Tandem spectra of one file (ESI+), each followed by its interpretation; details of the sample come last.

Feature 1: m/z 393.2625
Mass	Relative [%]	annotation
81.070	8	C6H9+
93.070	14	C7H9+
95.085	14	C7H11+
105.070	10	C8H9+
107.085	11	C8H11+
119.085	10	C9H11+
131.085	7	C10H11+
133.101	6	C10H13+
135.080	9	C9H11O+
143.085	6	C11H11+
145.101	9	C11H13+
147.117	6	C11H15+
157.101	7	C12H13+
159.117	10	C12H15+
169.101	6	C13H13+
171.117	11	C13H15+
185.132	7	C14H17+
197.133	6	C15H17+
213.127	6
213.163	6	C16H21+
279.210	6	C21H27+
281.190	12
311.236	6	C22H31O+
321.221	18	C23H29O+
339.231	32	C23H31O2+
357.241	19	C23H33O3+
375.252	100	C23H35O4+
393.262	10	precursor
Assignment: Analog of Digitoxigenin (CC12CCC(O)CC1CCC1C2CCC2(C)C(C3=CC(=O)OC3)CCC12O); mass difference +18.0106, +H2O. That gives C23H37O5+. The formula is firmer than the structure. Elutes at 5.4 min.

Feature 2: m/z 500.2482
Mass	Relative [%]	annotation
73.028	2
81.070	4
85.028	7	C4H5O2+
95.013	5	C5H3O2+
95.085	6	C7H11+
98.060	4
108.048	3
110.044	7
113.024	3
123.080	5	C8H11O+
141.018	9	C6H5O4+
151.075	100	C9H11O2+
163.076	2
175.075	10	C11H11O2+
177.091	4	C11H13O2+
191.106	22	C12H15O2+
203.107	3
215.108	2
217.086	4
271.169	9	C18H23O2+
289.179	48	C18H25O3+
307.190	15	C18H27O4+
336.240	3
379.282	3
397.294	2
445.281	3
463.291	3
481.301	3
Assignment: Ion C24H38NO10+, likely [M+NH4]+ of C24H34O10; structure open. Elutes at 5.5 min.

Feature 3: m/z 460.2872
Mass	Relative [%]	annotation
81.070	8	C6H9+
85.028	7	C4H5O2+
90.037	6	C3H8NS+
93.070	7	C7H9+
95.085	9	C7H11+
98.060	29	C5H8NO+
100.075	10	C5H10NO+
105.070	7	C8H9+
107.086	8	C8H11+
108.048	100	C3H10NOS+
119.085	9	C9H11+
126.091	11	C7H12NO+
131.085	6	C10H11+
145.101	8	C11H13+
157.101	9	C12H13+
159.117	9	C12H15+
171.117	6	C13H15+
185.132	10	C14H17+
199.148	6	C15H19+
209.132	18	C16H17+
211.148	8	C16H19+
317.225	14	C24H29+
335.237	46	C24H31O+
353.246	15
378.278	46	C26H36NO+
396.289	82	C26H38NO2+
442.278	29	C27H40NO2S+
460.285	72	precursor
Assignment: Best ion formula, uncertain: C27H42NO3S+. Possibly formed in the source. Elutes at 5.5 min.

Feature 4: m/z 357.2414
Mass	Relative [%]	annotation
55.054	21
79.054	17	C6H7+
81.070	33	C6H9+
83.049	19
91.054	21	C7H7+
93.070	29	C7H9+
95.085	33	C7H11+
105.070	48	C8H9+
107.085	43	C8H11+
109.101	17	C8H13+
119.086	28	C9H11+
121.101	22	C9H13+
133.101	21	C10H13+
135.080	42
145.101	24	C11H13+
157.101	14	C12H13+
159.117	19	C12H15+
161.132	15	C12H17+
169.101	15	C13H13+
183.117	18	C14H15+
195.101	20
195.117	15	C15H15+
197.132	19	C15H17+
279.210	23
311.237	18
321.221	29	C23H29O+
339.231	99	C23H31O2+
357.241	100	precursor
Assignment: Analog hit: Gitoxigenin | CC12CCC(O)CC1CCC1C2CCC2(C)C(C3=CC(=O)OC3)C(O)CC12O | [M+H-H2O]+ | delta -15.9949 | -O. That gives C23H33O3+. Treat the relationship as a lead only. Co-elutes with scan 1, which gives this ion as a fragment: possibly formed in the source. Elutes at 5.5 min.

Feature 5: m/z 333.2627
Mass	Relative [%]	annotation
55.055	18	C4H7+
67.054	66	C5H7+
69.070	29	C5H9+
71.049	9	C4H7O+
79.054	19	C6H7+
81.070	83	C6H9+
83.085	15	C6H11+
91.054	9	C7H7+
91.064	7
93.070	28	C7H9+
95.085	73	C7H11+
97.101	10	C7H13+
105.070	13	C8H9+
107.086	16	C8H11+
109.101	41	C8H13+
119.085	11	C9H11+
121.101	18	C9H13+
123.117	17	C9H15+
133.101	10	C10H13+
135.117	13	C10H15+
137.132	6	C10H17+
147.117	8	C11H15+
149.132	7	C11H17+
161.132	8	C12H17+
243.211	9	C18H27+
261.221	27	C18H29O+
279.231	100	C18H31O2+
297.242	13	C18H33O3+
Assignment: Ion C18H37O5+, likely [M+H]+ of C18H36O5; structure open. Likely class: Fatty Acyls. Elutes at 5.5 min.
Chance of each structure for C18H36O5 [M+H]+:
- CCCCCC(O)C(O)CC(O)CCCCCCCCC(=O)O (in silico): 5%
- 9,10,13-trihydroxystearic acid, CCCCCC(O)CCC(O)C(O)CCCCCCCC(=O)O: 4%
- 9,12,13-trihydroxyoctadecanoic acid, CCCCCC(O)C(O)CCC(O)CCCCCCCC(=O)O (in silico): 3%
- other: 88%

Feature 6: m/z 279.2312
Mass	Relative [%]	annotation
55.054	23	C4H7+
67.054	70	C5H7+
69.070	28	C5H9+
79.054	27	C6H7+
81.070	87	C6H9+
83.086	15	C6H11+
91.054	13	C7H7+
91.067	6
93.070	24	C7H9+
95.085	78	C7H11+
97.065	6	C6H9O+
105.033	6	C7H5O+
105.070	8	C8H9+
107.086	13	C8H11+
109.101	30	C8H13+
121.101	18	C9H13+
123.117	16	C9H15+
131.086	10	C10H11+
133.101	9	C10H13+
135.117	15	C10H15+
137.132	12	C10H17+
159.117	7
179.142	6	C12H19O+
204.043	6
219.056	7
243.211	11	C18H27+
261.222	21	C18H29O+
279.232	100	precursor
Assignment: Ion formula C18H31O2+; adduct and structure open. Likely class: Fatty Acyls. Elutes at 5.5 min.

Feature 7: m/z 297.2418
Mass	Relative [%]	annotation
55.054	26	C4H7+
67.054	60	C5H7+
69.070	36	C5H9+
71.049	9	C4H7O+
79.054	26	C6H7+
81.070	78	C6H9+
83.085	10	C6H11+
85.065	7	C5H9O+
91.054	7	C7H7+
93.070	29	C7H9+
95.085	78	C7H11+
97.065	9	C6H9O+
97.101	14	C7H13+
107.085	18	C8H11+
109.101	37	C8H13+
119.086	8	C9H11+
121.101	15	C9H13+
123.117	15	C9H15+
131.085	8	C10H11+
133.101	9	C10H13+
135.117	19	C10H15+
137.132	10	C10H17+
145.101	9	C11H13+
147.117	12	C11H15+
243.210	10	C18H27+
261.221	27	C18H29O+
279.232	100	C18H31O2+
297.242	20	precursor
Assignment: Ion formula C18H33O3+; adduct and structure open. Elutes at 5.5 min.

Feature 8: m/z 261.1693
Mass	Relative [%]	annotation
55.054	100	C4H7+
71.049	5	C4H7O+
73.065	23	C4H9O+
83.049	33	C5H7O+
83.085	52	C6H11+
97.065	10	C6H9O+
101.060	22	C5H9O2+
101.096	7	C6H13O+
111.044	86	C6H7O2+
115.075	59	C6H11O2+
129.055	50	C6H9O3+
141.091	5	C8H13O2+
143.070	50	C7H11O3+
147.065	24	C6H11O4+
161.081	65	C7H13O4+
211.133	19	C12H19O3+
229.143	12	C12H21O4+
261.169	3	precursor
Assignment: Ion C13H25O5+, likely [M+H]+ of C13H24O5; structure open. Elutes at 5.5 min.
Chance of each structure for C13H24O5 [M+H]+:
- 6-O-(6-hydroxyhexyl) 1-O-methyl hexanedioate, COC(=O)CCCCC(=O)OCCCCCCO: 45%
- O=C(O)CCCCCC(=O)OCCCCCCO (in silico): 6%
- other: 49%

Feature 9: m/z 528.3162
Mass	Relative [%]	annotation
81.070	10	C6H9+
85.065	17	C5H9O+
95.013	9	C5H3O2+
95.085	14	C7H11+
105.070	9	C8H9+
107.086	9	C8H11+
109.101	7	C8H13+
111.080	29	C7H11O+
119.086	9	C9H11+
121.101	8	C9H13+
131.085	10	C10H11+
133.101	8	C10H13+
135.117	9	C10H15+
141.018	11	C6H5O4+
145.101	11	C11H13+
147.117	19	C11H15+
159.117	13	C12H15+
161.132	13	C12H17+
171.117	9	C13H15+
173.132	11	C13H17+
185.132	8	C14H17+
199.148	9	C15H19+
225.163	8	C17H21+
271.205	24	C19H27O+
281.226	41	C21H29+
299.236	100	C21H31O+
317.247	98	C21H33O2+
335.257	51	C21H35O3+
Assignment: Ion C27H46NO9+, likely [M+NH4]+ of C27H42O9; structure open. Likely class: Steroids and steroid derivatives. Elutes at 5.5 min.

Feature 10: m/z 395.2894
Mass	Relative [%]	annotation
55.054	7	C4H7+
67.054	25	C5H7+
69.070	12	C5H9+
70.065	100	C4H8N+
79.054	8	C6H7+
81.070	28	C6H9+
87.092	30	C4H11N2+
88.076	13	C4H10NO+
91.054	6	C7H7+
93.070	9	C7H9+
95.085	12	C7H11+
105.070	9	C8H9+
107.085	9	C8H11+
109.101	9	C8H13+
119.085	7	C9H11+
129.070	6	C10H9+
131.086	8	C10H11+
133.101	8	C10H13+
147.080	15	C10H11O+
161.096	6	C11H13O+
163.075	8	C10H11O2+
171.116	9	C13H15+
245.189	7	C17H25O+
330.242	13	C21H32NO2+
359.268	37	C22H35N2O2+
360.253	7	C22H34NO3+
377.279	87	C22H37N2O3+
395.290	47	precursor
Assignment: Ion formula C22H39N2O4+; adduct and structure open. Elutes at 5.5 min.

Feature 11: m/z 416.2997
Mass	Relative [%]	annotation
55.054	3
57.034	3
60.081	13	C3H10N+
67.054	4	C5H7+
69.070	5	C5H9+
74.006	3
79.054	3
81.070	9	C6H9+
83.086	3
85.028	100	C4H5O2+
93.070	4
95.085	8	C7H11+
97.101	3
107.085	3
109.101	5	C8H13+
120.011	3
121.101	4	C9H13+
125.096	2
132.011	2
135.117	3
144.102	3
162.022	8
189.112	2
191.179	3
230.120	6
273.205	7	C15H29O4+
311.222	4
416.300	67	precursor
Assignment: Level 3: CAR 15:1;O2 | C22H41NO6 | [M+H]+. Elutes at 5.5 min.

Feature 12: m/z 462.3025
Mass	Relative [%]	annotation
81.070	13	C6H9+
93.070	9	C7H9+
95.085	10	C7H11+
98.060	46	C5H8NO+
100.076	8	C5H10NO+
105.070	11	C8H9+
107.085	12	C8H11+
108.048	100	C3H10NOS+
119.085	12	C9H11+
126.091	9	C7H12NO+
143.085	9	C11H11+
145.101	13	C11H13+
157.101	11	C12H13+
159.117	10	C12H15+
171.116	8	C13H15+
185.132	11	C14H17+
199.148	8	C15H19+
209.132	17	C16H17+
211.148	10	C16H19+
213.163	7	C16H21+
295.243	10	C22H31+
319.242	23	C24H31+
337.252	52	C24H33O+
380.294	72	C26H38NO+
398.304	29	C26H40NO2+
426.281	9	C27H40NOS+
444.292	81	C27H42NO2S+
462.304	37	precursor
Assignment: Best ion formula, uncertain: C27H44NO3S+. Likely class: Steroids and steroid derivatives. Elutes at 5.5 min.

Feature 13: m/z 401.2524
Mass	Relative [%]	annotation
55.054	20	C4H7+
67.054	70	C5H7+
69.070	22	C5H9+
71.049	9	C4H7O+
79.054	25	C6H7+
81.070	100	C6H9+
83.085	15	C6H11+
93.070	25	C7H9+
95.085	86	C7H11+
97.101	9	C7H13+
105.070	12	C8H9+
107.085	19	C8H11+
109.101	42	C8H13+
119.086	10	C9H11+
121.101	23	C9H13+
123.117	16	C9H15+
133.101	10	C10H13+
135.117	15	C10H15+
145.101	8	C11H13+
147.117	9	C11H15+
149.133	7	C11H17+
161.132	9	C12H17+
243.210	8	C18H27+
261.221	25	C18H29O+
279.231	18	C18H31O2+
347.221	17	C21H31O4+
365.232	18	C21H33O5+
383.242	21	C21H35O6+
Assignment: Ion C21H37O7+, likely [M+H]+ of C21H36O7; structure open. Elutes at 5.5 min.

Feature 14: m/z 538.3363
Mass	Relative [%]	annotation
81.070	18	C6H9+
84.044	59	C4H6NO+
93.070	17	C7H9+
95.086	15	C7H11+
102.055	30	C4H8NO2+
105.070	18	C8H9+
107.086	18	C8H11+
109.101	12	C8H13+
119.086	18	C9H11+
130.050	54	C5H8NO3+
131.085	13	C10H11+
133.101	14	C10H13+
145.101	13	C11H13+
148.060	100	C5H10NO4+
157.101	14	C12H13+
159.116	18	C12H15+
184.073	11	C9H12O4+•
185.132	12	C14H17+
199.148	11	C15H19+
209.133	23	C16H17+
213.164	17	C16H21+
227.143	14	C16H19O+
319.241	24
337.251	48
355.263	12	C24H35O2+
484.306	90	C29H42NO5+
502.316	71	C29H44NO6+
520.315	12
Assignment: Glu-CA, CC(CCC(=O)NC(CCC(=O)O)C(=O)O)C1CCC2C3C(O)CC4CC(O)CCC4(C)C3CC(O)C12C or a close isomer (C29H47NO8, [M+H]+). Likely class: Steroids and steroid derivatives. Elutes at 5.5 min.
Chance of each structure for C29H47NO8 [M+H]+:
- Glu-CA, CC(CCC(=O)NC(CCC(=O)O)C(=O)O)C1CCC2C3C(O)CC4CC(O)CCC4(C)C3CC(O)C12C: 36%
- other: 64%

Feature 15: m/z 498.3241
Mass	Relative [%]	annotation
81.070	11	C6H9+
95.086	9	C7H11+
98.060	46	C5H8NO+
105.070	11	C8H9+
107.086	8	C8H11+
108.048	100	C3H10NOS+
119.086	7	C9H11+
126.091	9	C7H12NO+
133.101	8	C10H13+
143.085	7	C11H11+
145.101	10	C11H13+
157.101	8	C12H13+
159.117	12	C12H15+
171.117	8	C13H15+
185.133	8	C14H17+
199.149	9	C15H19+
209.133	18	C16H17+
211.148	7	C16H19+
213.163	9	C16H21+
295.242	12
319.242	24	C24H31+
337.252	41	C24H33O+
380.294	76	C26H38NO+
398.304	21	C26H40NO2+
444.293	91	C27H42NO2S+
462.303	47	C27H44NO3S+
480.314	20	C27H46NO4S+
498.325	10	precursor
Assignment: Ion formula C27H48NO5S+; adduct and structure open. Likely class: Steroids and steroid derivatives. Elutes at 5.6 min.

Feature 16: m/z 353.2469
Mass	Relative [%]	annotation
55.054	5	C4H7+
79.054	5	C6H7+
81.070	8	C6H9+
93.070	6	C7H9+
95.085	8	C7H11+
105.070	9	C8H9+
107.085	7	C8H11+
119.086	5	C9H11+
131.086	5	C10H11+
143.085	9	C11H11+
145.101	10	C11H13+
157.101	11	C12H13+
159.117	9	C12H15+
169.101	5	C13H13+
171.117	6	C13H15+
183.117	6	C14H15+
185.132	5	C14H17+
197.132	7	C15H17+
199.148	4	C15H19+
211.148	5	C16H19+
225.163	5	C17H21+
245.153	4	C16H21O2+
252.186	4	C19H24+•
259.169	5	C17H23O2+
271.169	5	C18H23O2+
299.200	9	C20H27O2+
335.236	6	C24H31O+
353.247	100	precursor
Assignment: Ion formula C24H33O2+; adduct and structure open. Likely class: Steroids and steroid derivatives. Elutes at 5.6 min.

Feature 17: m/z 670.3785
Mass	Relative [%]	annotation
57.034	3
60.081	18	C3H10N+
67.054	3
71.013	3
73.029	3
85.028	100	C4H5O2+
95.085	3
111.044	3
113.023	2
123.044	74	C7H7O2+
137.060	2
141.018	3
144.102	6	C7H14NO2+
149.060	4
163.075	3
305.247	2
333.242	17	C21H33O3+
435.271	4
494.347	75	C28H48NO6+
670.378	52	precursor
Assignment: Ion C34H56NO12+, likely [M+H]+ of C34H55NO12; structure open. Likely class: Fatty Acyls. Elutes at 5.6 min.
Chance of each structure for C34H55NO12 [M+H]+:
- C[N+](C)(C)CC(CC(=O)[O-])OC(=O)CCCCCCCCCCCCCCc1cc(O)cc(OC2OC(C(=O)O)C(O)C(O)C2O)c1 (in silico): 22%
- other: 78%

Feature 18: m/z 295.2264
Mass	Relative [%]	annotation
55.018	17	C3H3O+
55.054	47	C4H7+
67.054	63	C5H7+
69.070	31	C5H9+
71.086	30	C5H11+
79.054	39	C6H7+
81.033	13	C5H5O+
81.070	59	C6H9+
83.085	29	C6H11+
93.070	43	C7H9+
95.049	14	C6H7O+
95.085	42	C7H11+
97.101	22	C7H13+
99.080	32	C6H11O+
105.070	22	C8H9+
107.085	30	C8H11+
109.101	25	C8H13+
111.080	14	C7H11O+
119.085	17	C9H11+
121.101	24	C9H13+
125.096	16	C8H13O+
135.117	18	C10H15+
137.096	14	C9H13O+
151.112	26	C10H15O+
161.132	14	C12H17+
259.205	19	C18H27O+
277.216	100	C18H29O2+
295.227	54	precursor
Assignment: Ion formula C18H31O3+; adduct and structure open. Elutes at 5.6 min.

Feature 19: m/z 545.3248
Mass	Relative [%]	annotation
93.070	5
95.085	6
105.070	5
107.085	6	C8H11+
119.086	7	C9H11+
122.027	13	C3H8NO2S+
143.085	5
157.101	7	C12H13+
159.117	5	C12H15+
169.101	6	C13H13+
183.117	6
185.132	6	C14H17+
199.148	8	C15H19+
209.132	13
211.148	6	C16H19+
223.148	5
227.143	9	C16H19O+
235.148	9
253.159	5
317.226	11
335.236	32
353.247	22
371.257	11
406.294	8
456.256	10
474.267	100	C27H40NO4S+
492.278	10	C27H42NO5S+
510.288	20	C27H44NO6S+
Assignment: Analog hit: Cys-CA | CC(CCC(=O)NC(CS)C(=O)O)C1CCC2C3C(O)CC4CC(O)CCC4(C)C3CC(O)C12C | [M+NH4]+ | delta +15.9949 | +O. Likely C27H45NO7S, observed as [M+NH4]+. The formula is firmer than the structure. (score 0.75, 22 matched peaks). Elutes at 5.6 min.

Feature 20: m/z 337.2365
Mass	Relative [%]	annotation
55.054	16	C4H7+
57.070	16	C4H9+
67.054	54	C5H7+
79.054	32	C6H7+
81.070	31	C6H9+
87.044	41	C4H7O2+
93.070	31	C7H9+
95.085	22	C7H11+
105.070	33	C8H9+
107.085	18	C8H11+
115.039	24	C5H7O3+
117.070	29	C9H9+
119.085	30	C9H11+
121.101	20	C9H13+
129.070	25	C10H9+
131.086	40	C10H11+
133.101	18	C10H13+
143.085	21	C11H11+
145.101	30	C11H13+
157.101	30	C12H13+
171.116	27	C13H15+
257.190	17	C18H25O+
265.216	21	C17H29O2+
275.200	15	C18H27O2+
283.205	29	C20H27O+
301.216	100	C20H29O2+
319.226	41	C20H31O3+
337.238	20	precursor
Assignment: Ion formula C20H33O4+; adduct and structure open. Elutes at 5.6 min.
Chance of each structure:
- dinoprost, CCCCCC(O)C=CC1C(O)CC(O)C1CC=CCCCC(=O)O as [M+H-H2O]+: 30%
- PGB1, CCCCCC(O)C=CC1=C(CCCCCCC(=O)O)C(=O)CC1 as [M+H]+: 26%
- Prostaglandin F2-alpha 1,11-lactone, CCCCCC(O)C=CC1C2CC(O)C1CC=CCCCC(=O)O2 as [M+H]+: 4%
- other: 40%

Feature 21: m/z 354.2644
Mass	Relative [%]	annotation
55.054	34	C4H7+
67.054	56	C5H7+
69.070	22	C5H9+
79.054	33	C6H7+
81.070	66	C6H9+
87.044	26	C4H7O2+
93.070	56	C7H9+
95.085	52	C7H11+
105.070	47	C8H9+
107.085	33	C8H11+
117.070	31	C9H9+
119.085	50	C9H11+
121.101	27	C9H13+
129.070	21	C10H9+
131.086	53	C10H11+
133.101	25	C10H13+
143.086	30	C11H11+
145.101	44	C11H13+
157.101	33	C12H13+
159.117	29	C12H15+
169.101	22	C13H13+
171.117	31	C13H15+
265.218	26
275.200	24	C18H27O2+
283.205	24	C20H27O+
301.216	100	C20H29O2+
308.258	23	C19H34NO2+
319.227	50	C20H31O3+
Assignment: Ion formula C20H36NO4+; adduct and structure open. Elutes at 5.6 min.

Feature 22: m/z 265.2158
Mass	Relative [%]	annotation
55.055	20	C4H7+
57.070	9	C4H9+
67.054	100	C5H7+
69.070	17	C5H9+
79.054	59	C6H7+
81.070	89	C6H9+
93.070	80	C7H9+
95.049	8	C6H7O+
95.085	61	C7H11+
105.070	15	C8H9+
107.085	71	C8H11+
109.102	17	C8H13+
119.086	15	C9H11+
121.101	55	C9H13+
123.117	13	C9H15+
131.085	25	C10H11+
135.081	15	C9H11O+
135.117	26	C10H15+
145.101	17	C11H13+
149.096	38	C10H13O+
159.117	11
163.111	24	C11H15O+
163.148	11	C12H19+
167.107	19	C10H15O2+
181.122	22	C11H17O2+
229.196	13	C17H25+
247.206	11	C17H27O+
265.217	52	precursor
Assignment: Ion formula C17H29O2+; adduct and structure open. Likely class: Fatty Acyls. Possibly an in-source product of scan 20. Elutes at 5.6 min.

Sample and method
Organism: Mus musculus
Instrument: Q Exactive
Run details: extract: 70% methanol; material: cecum
Data set: BAAT knockout mouse metabolome
Keywords: Mouse, bile acid, BAAT
Accession: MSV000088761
